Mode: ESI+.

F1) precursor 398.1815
81.034 (256) (C5H5O+);
85.029 (291) (C4H5O2+);
95.049 (383) (C6H7O+);
99.044 (488) (C5H7O2+);
111.044 (376) (C6H7O2+);
113.060 (331) (C6H9O2+);
127.039 (359) (C6H7O3+);
127.076 (750) (C7H11O2+);
141.055 (254) (C7H9O3+);
145.050 (733) (C6H9O4+);
155.071 (425) (C8H11O3+);
159.065 (335) (C7H11O4+);
173.081 (917) (C8H13O4+);
229.123 (256) (C15H17O2+);
257.118 (313) (C16H17O3+);
275.128 (243) (C16H19O4+);
285.112 (321) (C17H17O4+);
299.127 (256) (C18H19O4+ (CH9NO4 lost));
303.122 (418) (C17H19O5+ (C2H9NO3 lost));
317.138 (541) (C18H21O5+ (CH7NO3 lost));
321.134 (254) (C17H21O6+ (C2H7NO2 lost));
331.118 (393) (C18H19O6+ (CH9NO2 lost));
335.148 (404) (C18H23O6+ (CH5NO2 lost));
345.133 (531) (C19H21O6+ (2 H2O + NH3 lost));
349.129 (369) (C18H21O7+ (CH7NO lost));
363.143 (999) (C19H23O7+ (H2O + NH3 lost));
381.156 (822) (C19H25O8+ (NH3 lost));
398.181 (426) (precursor)
Likely formula C19H24O8 ([M+NH4]+, ion C19H28NO8+). RT = 5.2 min

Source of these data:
Source given for the study: environmental samples
Instrument: Q Exactive
Setting: coral reef, Moorea
Material: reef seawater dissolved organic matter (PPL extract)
Extract: solid-phase extraction (PPL)
Data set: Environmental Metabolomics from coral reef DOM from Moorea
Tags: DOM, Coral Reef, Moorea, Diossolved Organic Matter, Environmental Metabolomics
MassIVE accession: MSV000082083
